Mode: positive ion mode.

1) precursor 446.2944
over 50%: m/z 136.0618 150.0582 [C5H12NO2S+]
15 to 50%: m/z 102.0548 [C4H8NO2+] 104.0526 [C4H10NS+] 133.0311 [C5H9O2S+]
up to 15%: m/z 56.0498 [C3H6N+] 80.0771 95.0855 [C7H11+] 117.0783 118.0861 [C5H12NO2+] 124.0754 [C7H10NO+] 189.8752 427.9217
Likely formula C23H43NO5S ([M+H]+, ion C23H44NO5S+). Likely class: Carboxylic acids and derivatives. Confidence 0.90. Eluted at 237 s.

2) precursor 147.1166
over 50%: m/z 105.0698 [C8H9+ (loss of C3H6)] 119.0854 [C9H11+ (loss of C2H4)] 147.1166 [C11H15+ precursor]
15 to 50%: m/z 91.0541 [C7H7+ (loss of C4H8)]
up to 15%: m/z 55.0547 [C4H7+ (loss of C7H8)] 67.0544 [C5H7+ (loss of C6H8)] 69.0701 [C5H9+ (loss of C6H6)] 79.0543 [C6H7+ (loss of C5H8)] 81.0699 [C6H9+ (loss of C5H6)] 84.0807 93.0698 [C7H9+ (loss of C4H6)] 106.0730 119.0491 120.0888 123.9643 124.0148 130.0287 145.1012
Composition C11H15+; not identified further. Confidence 1.00. Eluted at 242 s.

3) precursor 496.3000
over 50%: m/z 184.0732 [C5H15NO4P+]
15 to 50%: m/z 104.1072 [C5H14NO+]
up to 15%: m/z 86.0967 [C5H12N+] 91.9129 266.1515 340.2843 414.2959
Lipid PC 15:0 (C23H46NO8P, [M+H]+); chains and positions are not fixed. Confidence 0.92. Eluted at 223 s.

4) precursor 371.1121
over 50%: m/z 371.1121 [C20H19O7+ precursor]
15 to 50%: m/z 311.0904 [C18H15O5+ (loss of C2H4O2)]
up to 15%: m/z 137.0595 [C8H9O2+] 161.0604 167.0339 181.0501 [C9H9O4+ (loss of C11H10O3)] 203.0701 [C12H11O3+ (loss of C8H8O4)] 223.0595 [C11H11O5+ (loss of C9H8O2)] 279.0642 283.0962 [C17H15O4+ (loss of C3H4O3)] 310.0834 [C18H14O5+•] 312.0961 313.0664 325.1066 328.0930 [C18H16O6+•] 335.0894 339.0874 353.1025 [C20H17O6+ (loss of H2O)] 353.2460 356.0876
Composition C20H19O7+; not identified further. Confidence 0.99. Eluted at 228 s.

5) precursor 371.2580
over 50%: m/z 353.2471 [C24H33O2+ (loss of H2O)] 371.2586 [C24H35O3+ precursor]
15 to 50%: m/z 81.0700 [C6H9+] 95.0854 [C7H11+] 145.1009 [C11H13+] 159.1166 [C12H15+] 211.1478 [C16H19+ (loss of C8H16O3)] 335.2348 354.2504
up to 15%: m/z 93.0698 [C7H9+] 105.0697 [C8H9+] 107.0852 [C8H11+] 119.0854 [C9H11+] 123.0804 [C8H11O+] 131.0852 [C10H11+] 147.1166 [C11H15+] 157.1011 [C12H13+] 171.1165 [C13H15+] 175.1116 [C12H15O+ (loss of C12H20O2)] 183.1167 [C14H15+ (loss of C10H20O3)] 197.1327 [C15H17+ (loss of C9H18O3)] 199.1478 [C15H19+ (loss of C9H16O3)] 223.1479 [C17H19+ (loss of C7H16O3)] 225.1643 [C17H21+ (loss of C7H14O3)] 237.1632 [C18H21+ (loss of C6H14O3)] 311.1988 317.2249 [C24H29+ (loss of 3 H2O)] 341.2485 [C23H33O2+ (loss of CH2O)]
Composition C24H35O3+; not identified further. Likely class: Steroids and steroid derivatives. Confidence 1.00. Eluted at 236 s.

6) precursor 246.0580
over 50%: m/z 246.0579 [C13H12NO2S+ precursor]
15 to 50%: m/z 204.0473 [C11H10NOS+ (loss of C2H2O)] 212.0702 [C13H10NO2+ (loss of H2S)] 228.0479 [C13H10NOS+ (loss of H2O)]
up to 15%: m/z 51.0656 76.9925 159.0803 [C11H11O+ (loss of C2HNOS)] 173.0825 [C11H11NO+•] 176.0524 [C10H10NS+ (loss of C3H2O2)] 184.0751 [C12H10NO+ (loss of CH2OS)] 186.0907 [C12H12NO+ (loss of COS)] 201.0361 [C12H9OS+ (loss of CH3NO)] 213.0780 [C13H11NO2+•]
Likely formula C13H11NO2S ([M+H]+, ion C13H12NO2S+). Confidence 0.98. Eluted at 235 s.

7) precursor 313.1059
over 50%: m/z 253.0854 [C16H13O3+ (loss of C2H4O2)] 313.1061 [C18H17O5+ precursor]
15 to 50%: m/z 211.0750 [C14H11O2+ (loss of C4H6O3)]
up to 15%: m/z 225.0909 254.0892 295.0963
Tentative composition C18H17O5+. Confidence 0.63. Eluted at 233 s.
Possible structures for C18H16O5 [M+H]+ (probability): Combretastatin D-1, O=C1CCc2ccc(O)c(c2)Oc2ccc(cc2)C2OC2CO1 26% | O=C1CCc2ccc(O)c(c2)Oc2cccc(c2)C2OC2CO1 4% | none of these 70%

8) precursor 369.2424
over 50%: m/z 369.2425 [C24H33O3+ precursor]
15 to 50%: m/z 95.0855 [C7H11+] 209.1327 [C16H17+ (loss of C8H16O3)] 227.1432 [C16H19O+ (loss of C8H14O2)] 311.2005 [C21H27O2+ (loss of C3H6O)] 333.2198 [C24H29O+ (loss of 2 H2O)] 351.2310 [C24H31O2+ (loss of H2O)]
up to 15%: m/z 81.0699 [C6H9+] 93.0699 [C7H9+] 101.0597 [C5H9O2+] 105.0697 [C8H9+] 107.0850 [C8H11+] 119.0857 [C9H11+] 123.0800 [C8H11O+] 145.1015 [C11H13+] 155.0858 [C12H11+] 159.1168 [C12H15+] 161.0966 [C11H13O+] 173.0960 [C12H13O+ (loss of C12H20O2)] 175.1119 [C12H15O+ (loss of C12H18O2)] 183.1169 [C14H15+ (loss of C10H18O3)] 185.1324 [C14H17+ (loss of C10H16O3)] 197.1313 [C15H17+ (loss of C9H16O3)] 211.1485 [C16H19+ (loss of C8H14O3)] 215.1428 [C15H19O+ (loss of C9H14O2)] 250.1697 293.1902 [C21H25O+ (loss of C3H8O2)] 315.2123
Composition C24H33O3+; not identified further. Likely class: Steroids and steroid derivatives. Confidence 1.00. Eluted at 240 s.

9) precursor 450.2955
over 50%: m/z 110.0711 [C5H8N3+] 450.2955 [C24H40N3O5+ precursor]
15 to 50%: m/z 156.0767 [C6H10N3O2+] 404.2901 [C23H38N3O3+ (loss of CH2O2)]
up to 15%: m/z 51.9705 74.0710 95.0606 [C5H7N2+] 112.0868 [C5H10N3+] 318.8852
Likely formula C24H39N3O5 ([M+H]+, ion C24H40N3O5+). Likely class: Carboxylic acids and derivatives. Confidence 0.75. Eluted at 234 s.

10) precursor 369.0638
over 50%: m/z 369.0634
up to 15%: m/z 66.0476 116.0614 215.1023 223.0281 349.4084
No annotation. Eluted at 234 s.

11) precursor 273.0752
over 50%: m/z 123.0439 [C7H7O2+ (loss of C8H6O3)] 179.0339 [C9H7O4+ (loss of C6H6O)] 273.0753 [C15H13O5+ precursor]
15 to 50%: m/z 95.0490 [C6H7O+ (loss of C9H6O4)] 107.0491 [C7H7O+ (loss of C8H6O4)] 151.0390 [C8H7O3+ (loss of C7H6O2)] 227.0703 [C14H11O3+ (loss of CH2O2)] 255.0655 [C15H11O4+ (loss of H2O)]
up to 15%: m/z 148.0757 153.0186 [C7H5O4+ (loss of C8H8O)]
Level 3: related to the [M+H]+ ion of Dihydrodaidzein, O=C1c2ccc(O)cc2OCC1c1ccc(O)cc1, with +O (+15.9949 Da). Likely C15H12O5, observed as [M+H]+. Probably an extra oxygen (hydroxylated or oxidized form); the site is not known. The formula is firmer than the structure. Eluted at 240 s.

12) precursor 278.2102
over 50%: m/z 149.0596 [C9H9O2+ (loss of C8H19N)] 278.2110 [C17H28NO2+ precursor]
15 to 50%: m/z 163.0752 [C10H11O2+ (loss of C7H17N)] 261.1846 [C17H25O2+ (loss of NH3)]
up to 15%: m/z 67.0546 [C5H7+] 69.0701 [C5H9+] 79.0542 [C6H7+ (loss of C11H21NO2)] 81.0702 [C6H9+ (loss of C11H19NO2)] 93.0701 [C7H9+ (loss of C10H19NO2)] 95.0851 [C7H11+ (loss of C10H17NO2)] 105.0696 107.0856 [C8H11+ (loss of C9H17NO2)] 109.1014 121.1013 [C9H13+ (loss of C8H15NO2)] 131.0495 [C9H7O+ (loss of C8H21NO)] 135.1173 [C10H15+ (loss of C7H13NO2)] 137.0599 145.0652 [C10H9O+ (loss of C7H19NO)] 147.1174 [C11H15+ (loss of C6H13NO2)] 149.1329
Composition C17H28NO2+; not identified further. Confidence 0.99. Eluted at 245 s.

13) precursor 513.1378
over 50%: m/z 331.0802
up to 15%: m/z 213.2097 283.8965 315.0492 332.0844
No confident match or formula. Eluted at 248 s.

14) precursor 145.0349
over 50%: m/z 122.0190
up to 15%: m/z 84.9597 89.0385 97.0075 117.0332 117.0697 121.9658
Not annotated. Eluted at 239 s.

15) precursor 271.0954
over 50%: m/z 211.0749 [C14H11O2+ (loss of C2H4O2)]
15 to 50%: m/z 107.0490 [C7H7O+ (loss of C9H8O3)] 253.0855 [C16H13O3+ (loss of H2O)] 271.0959 [C16H15O4+ precursor]
up to 15%: m/z 105.0338
Composition C16H15O4+; not identified further. Confidence 0.98. Eluted at 232 s.

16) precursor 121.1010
over 50%: m/z 79.0543 [C6H7+ (loss of C3H6)] 93.0698 [C7H9+ (loss of C2H4)] 121.1009 [C9H13+ precursor]
15 to 50%: m/z 67.0545 [C5H7+ (loss of C4H6)] 91.0540 [C7H7+ (loss of C2H6)] 97.0075
up to 15%: m/z 53.0391 [C4H5+ (loss of C5H8)] 55.0547 [C4H7+ (loss of C5H6)] 70.9421 78.9972 80.9449 99.0033 103.0539 105.0698 [C8H9+ (loss of CH4)] 116.9659
Composition C9H13+; not identified further. Confidence 1.00. Eluted at 223 s.

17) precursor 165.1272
over 50%: m/z 147.1166 [C11H15+ (loss of H2O)] 165.1271 [C11H17O+ precursor]
15 to 50%: m/z 81.0699 [C6H9+ (loss of C5H8O)] 93.0697 [C7H9+ (loss of C4H8O)] 105.0697 [C8H9+ (loss of C3H8O)] 107.0854 [C8H11+ (loss of C3H6O)] 119.0854 [C9H11+ (loss of C2H6O)] 121.1009 [C9H13+ (loss of C2H4O)]
up to 15%: m/z 55.0546 57.0339 [C3H5O+ (loss of C8H12)] 67.0544 [C5H7+ (loss of C6H10O)] 69.0701 79.0542 [C6H7+ (loss of C5H10O)] 83.0491 [C5H7O+ (loss of C6H10)] 91.0540 [C7H7+ (loss of C4H10O)] 95.0854 [C7H11+ (loss of C4H6O)] 97.0646 [C6H9O+ (loss of C5H8)] 109.0644 [C7H9O+ (loss of C4H8)] 123.0801 [C8H11O+ (loss of C3H6)] 123.1165 [C9H15+ (loss of C2H2O)] 137.0957 [C9H13O+ (loss of C2H4)] 142.9664 148.1200
Composition C11H17O+; not identified further. Likely class: Organooxygen compounds. Confidence 1.00. Eluted at 243 s.

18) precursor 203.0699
over 50%: m/z 161.0596 [C10H9O2+ (loss of C2H2O)]
15 to 50%: m/z 175.0751 [C11H11O2+ (loss of CO)] 203.0695 [C12H11O3+ precursor]
up to 15%: m/z 70.0651
Composition C12H11O3+; not identified further. Confidence 0.99. Eluted at 228 s.

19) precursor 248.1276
over 50%: m/z 70.0653 [C4H8N+ pyrrolinium (proline/pyrrolidine immonium)] 116.0705 [C5H10NO2+ (*N1CCCC1C(=O)O)]
15 to 50%: m/z 105.0697 [C8H9+ (*CCc1ccccc1)]
up to 15%: m/z 91.0541 [C7H7+ benzyl/tropylium] 202.1234 [C13H16NO+ (loss of CH2O2)] 211.1472 248.1275 [C14H18NO3+ precursor]
Level 2: C14H17NO3 | [M+H]+ | O=C(O)C1CCCN1C(=O)CCc1ccccc1. Eluted at 223 s.

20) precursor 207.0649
over 50%: m/z 119.0490 [C8H7O+ (loss of C3H4O3)] 147.0438 [C9H7O2+ coumaroyl acylium] 175.0387 [C10H7O3+ (loss of CH4O)]
15 to 50%: m/z 91.0541 [C7H7+ benzyl/tropylium] 207.0657 [C11H11O4+ precursor]
up to 15%: m/z 84.9599 105.0337 [C7H5O+ (loss of C4H6O3)] 147.1174 148.0474 162.0912 164.0474 179.0708 [C10H11O3+ (loss of CO)]
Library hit: Sinapic acid; C11H12O5; [M+H-H2O]+; COc1cc(C=CC(=O)O)cc(OC)c1O. Belongs to Cinnamic acids and derivatives. Eluted at 237 s.

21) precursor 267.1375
over 50%: m/z 107.0490 [C7H7O+ (loss of C11H12O)]
15 to 50%: m/z 133.0647 [C9H9O+ (loss of C9H10O)] 147.0802 [C10H11O+ (loss of C8H8O)] 267.1374 [C18H19O2+ precursor]
up to 15%: m/z 102.1015 121.0644 [C8H9O+ (loss of C10H10O)] 121.1013 [C9H13+ (loss of C9H6O2)] 159.0800 [C11H11O+ (loss of C7H8O)] 173.0948
Composition C18H19O2+; not identified further. Confidence 1.00. Eluted at 223 s.

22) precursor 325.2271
over 50%: m/z 86.0964 [C5H12N+] 91.0542 [C7H7+]
15 to 50%: m/z 84.0807 [C5H10N+] 233.1648 [C14H21N2O+ (loss of C7H8)] 325.2277 [C21H29N2O+ precursor]
up to 15%: m/z 83.0492 [C5H7O+] 85.0646 93.0698 [C7H9+] 125.9622 191.1042 207.1387 231.8699 289.1821
Composition C21H29N2O+; not identified further. Likely class: Carboxylic acids and derivatives. Confidence 1.00. Eluted at 241 s.

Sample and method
Source: Mus musculus
Instrument: Q Exactive
Preparation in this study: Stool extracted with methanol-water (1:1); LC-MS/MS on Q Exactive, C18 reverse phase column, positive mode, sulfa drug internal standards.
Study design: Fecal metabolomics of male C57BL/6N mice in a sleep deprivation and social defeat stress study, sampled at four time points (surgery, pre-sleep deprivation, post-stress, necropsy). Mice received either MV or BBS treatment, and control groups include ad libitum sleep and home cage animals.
Strain: C57BL/6N
Material: stool
Treatment: MV
Sleep: ad libitum
Time: pre sleep deprivation
Latitude and longitude as deposited: 42.06 N, 87.67 W
Method: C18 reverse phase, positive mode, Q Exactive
Extract: methanol-water (1:1)
Project: ONR Primary - Stool
Accession: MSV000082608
